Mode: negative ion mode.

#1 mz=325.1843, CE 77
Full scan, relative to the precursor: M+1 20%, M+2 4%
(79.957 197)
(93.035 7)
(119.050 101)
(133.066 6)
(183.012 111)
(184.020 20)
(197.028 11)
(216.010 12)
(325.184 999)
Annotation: Assigned ions: 197.028 C9H9O3S-, 183.012 C8H7O3S-, 119.050 C8H7O-. Ion formula C18H29O3S-; adduct and structure open. Class: Benzene and substituted derivatives. It comes off at 0.6 min.

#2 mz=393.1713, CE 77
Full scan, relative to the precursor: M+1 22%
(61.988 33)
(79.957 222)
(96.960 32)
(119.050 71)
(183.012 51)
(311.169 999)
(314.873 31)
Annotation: Likely formula C18H30O3S ([M-H+HCOONa]-, ion C19H30NaO5S-). Class: Benzene and substituted derivatives. Another ion of the same compound would help confirm this. It comes off at 0.6 min.

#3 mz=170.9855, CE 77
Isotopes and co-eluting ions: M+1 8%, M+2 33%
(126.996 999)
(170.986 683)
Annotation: Likely formula C7H5ClO3 ([M-H]-, ion C7H4ClO3-). Class: Benzene and substituted derivatives. It comes off at 0.6 min.
Chance of each structure for C7H5ClO3 [M-H]-: 29% 5-chlorosalicylic acid, O=C(O)c1cc(Cl)ccc1O; 6% 4-Chlorosalicylic acid, O=C(O)c1ccc(Cl)cc1O; 5% 3-chloro-2-hydroxybenzoic acid, O=C(O)c1cccc(Cl)c1O; 60% none of these

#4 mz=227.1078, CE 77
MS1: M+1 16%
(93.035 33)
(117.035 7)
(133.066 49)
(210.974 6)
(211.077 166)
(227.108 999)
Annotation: Fragments: 211.077 C14H11O2-, 133.066 C9H9O-, 117.035 C8H5O-, 93.035 C6H5O-. Ion formula C15H15O2-; adduct and structure open. It comes off at 0.7 min.

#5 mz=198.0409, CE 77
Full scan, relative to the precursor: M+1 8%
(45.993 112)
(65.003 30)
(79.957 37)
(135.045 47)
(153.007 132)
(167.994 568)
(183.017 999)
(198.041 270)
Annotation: Ion formula C8H8NO5-; adduct and structure open. It comes off at 0.7 min.

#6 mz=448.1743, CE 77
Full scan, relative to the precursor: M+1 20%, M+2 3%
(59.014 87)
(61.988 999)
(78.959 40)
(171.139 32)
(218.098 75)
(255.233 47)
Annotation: Formula only (level 4): ion C19H31NO9P-; adduct uncertain. It comes off at 0.7 min.

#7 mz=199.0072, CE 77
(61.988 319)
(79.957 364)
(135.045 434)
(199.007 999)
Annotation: Ion formula C8H7O4S-; adduct and structure open. It comes off at 0.7 min.

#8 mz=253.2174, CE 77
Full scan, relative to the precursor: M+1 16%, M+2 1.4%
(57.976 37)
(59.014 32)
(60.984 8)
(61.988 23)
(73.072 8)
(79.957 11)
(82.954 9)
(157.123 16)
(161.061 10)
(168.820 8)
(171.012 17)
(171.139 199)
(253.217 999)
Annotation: Assigned ions: 171.139 C10H19O2-, 157.123 C9H17O2-, 59.014 C2H3O2-. Ion formula C16H29O2-; adduct and structure open. Class: Fatty Acyls. It comes off at 0.7 min.

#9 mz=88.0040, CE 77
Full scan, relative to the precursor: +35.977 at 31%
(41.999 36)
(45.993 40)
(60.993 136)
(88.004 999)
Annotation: Peaks explained: 60.993 CHO3-, 41.999 CNO-. Ion formula C2H2NO3-; adduct and structure open. Class: Carboxylic acids and derivatives. It comes off at 1.1 min.

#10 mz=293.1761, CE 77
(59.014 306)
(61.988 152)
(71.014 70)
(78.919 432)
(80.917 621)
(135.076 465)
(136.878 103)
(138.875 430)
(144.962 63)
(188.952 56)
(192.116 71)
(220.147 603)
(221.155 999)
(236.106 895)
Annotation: Fragment formulas: 221.155 C14H21O2-, 71.014 C3H3O2-, 59.014 C2H3O2-. Ion formula C17H25O4-; adduct and structure open. It comes off at 1.2 min.

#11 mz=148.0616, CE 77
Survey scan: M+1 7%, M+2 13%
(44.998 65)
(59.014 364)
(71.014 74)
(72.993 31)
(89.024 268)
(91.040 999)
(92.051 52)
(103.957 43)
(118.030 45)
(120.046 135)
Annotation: Fragment formulas: 91.040 C3H7O3-, 89.024 C3H5O3-, 59.014 C2H3O2-. Likely formula C5H11NO4 ([M-H]-, ion C5H10NO4-). It comes off at 2.0 min.
Chance of each structure for C5H11NO4 [M-H]-: 17% N-(2,3-dihydroxypropoxymethyl)formamide, O=CNCOCC(O)CO; 6% 2,3-dihydroxypropyl N-methylcarbamate, CNC(=O)OCC(O)CO; 6% 1,3-dihydroxypropan-2-yl N-methylcarbamate, CNC(=O)OC(CO)CO; 71% none of these

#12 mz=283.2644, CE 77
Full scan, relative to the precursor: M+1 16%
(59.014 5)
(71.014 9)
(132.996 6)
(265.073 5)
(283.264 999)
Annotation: Fragment formulas: 71.014 C3H3O2-, 59.014 C2H3O2-. Likely formula C18H36O2 ([M-H]-, ion C18H35O2-). It comes off at 2.1 min.

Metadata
Species: Mus musculus
MS platform: Thermo orbitrap exploris 240
This injection: time: 2 h; genotype: MBC knockout; material: differentiated brown adipocytes; treatment: 13C-labelled BCAA (Leu, Ile, Val) tracer; chromatography: HILIC; ACQUITY UPLC BEH Amide (100 × 2.1mm, 1.7um); Cell
Study: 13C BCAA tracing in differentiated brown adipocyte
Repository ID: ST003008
